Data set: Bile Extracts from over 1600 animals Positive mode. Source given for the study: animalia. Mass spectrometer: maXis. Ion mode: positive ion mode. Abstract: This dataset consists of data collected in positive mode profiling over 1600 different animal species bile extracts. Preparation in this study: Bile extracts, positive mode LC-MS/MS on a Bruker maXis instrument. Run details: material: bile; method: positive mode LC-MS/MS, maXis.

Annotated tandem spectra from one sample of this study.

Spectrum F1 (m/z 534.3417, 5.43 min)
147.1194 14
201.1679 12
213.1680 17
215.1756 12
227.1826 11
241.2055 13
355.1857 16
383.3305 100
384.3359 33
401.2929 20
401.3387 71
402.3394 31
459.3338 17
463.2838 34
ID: The ion is C27H52NO7S+. Class: Steroids and steroid derivatives. (p = 0.98).
Peaks: 147.1194: C8H19S+ | 201.1679: C12H25S+ | 213.1680: C13H25S+ | 227.1826: C14H27S+ | 383.3305: C24H47OS+ (C3H5NO6 lost) | 459.3338: C25H47O7+ (C2H5NS lost) | 463.2838: C27H43O4S+ (H9NO3 lost)

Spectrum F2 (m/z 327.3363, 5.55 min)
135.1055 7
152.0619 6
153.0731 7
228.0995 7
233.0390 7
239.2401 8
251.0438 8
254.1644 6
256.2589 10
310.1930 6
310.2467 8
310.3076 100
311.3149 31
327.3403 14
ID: Likely formula C20H42N2O ([M+H]+, ion C20H43N2O+). (p = 0.97).
Peaks: 310.3076: C20H40NO+ (NH3 lost) | 327.3403: C20H43N2O+ (precursor)
Possible structures for C20H42N2O [M+H]+ (probability): N-(2-aminoethyl)octadecanamide, CCCCCCCCCCCCCCCCCC(=O)NCCN (16%) | palmitoylputrescine, CCCCCCCCCCCCCCCC(=O)NCCCCN (9%) | 4-amino-N-hexadecylbutanamide, CCCCCCCCCCCCCCCCNC(=O)CCCN (5%) | none of these (70%)

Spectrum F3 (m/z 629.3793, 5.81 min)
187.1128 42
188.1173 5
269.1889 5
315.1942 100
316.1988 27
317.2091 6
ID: The ion is C40H53O6+. Class: Prenol lipids. (p = 0.96).
Peaks: 187.1128: C13H15O+ | 269.1889: C19H25O+ | 315.1942: C20H27O3+ | 317.2091: C20H29O3+

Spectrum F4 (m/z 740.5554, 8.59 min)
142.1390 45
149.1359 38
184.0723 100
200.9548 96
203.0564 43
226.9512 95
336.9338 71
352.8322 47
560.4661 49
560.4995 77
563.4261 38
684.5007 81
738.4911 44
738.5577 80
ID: Lipid: PC O-34:4 (C42H78NO7P, [M+H]+).
Peaks: 184.0723: C5H15NO4P+ | 560.4661: C35H62NO4+ (C7H17O3P lost) | 684.5007: C38H71NO7P+ (C4H8 lost)

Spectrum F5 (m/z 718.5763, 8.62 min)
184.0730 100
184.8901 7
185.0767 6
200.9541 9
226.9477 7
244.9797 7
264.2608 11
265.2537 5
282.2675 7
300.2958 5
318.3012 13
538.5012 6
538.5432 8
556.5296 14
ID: [M+H]+ of PC O-32:1, C40H80NO7P (rule-based lipid annotation).
Peaks: 184.0730: C5H15NO4P+ | 265.2537: C18H33O+ | 318.3012: C18H40NO3+ | 538.5012: C37H64NO+ (C3H17O6P lost) | 556.5296: C34H70NO4+ (C6H11O3P lost)
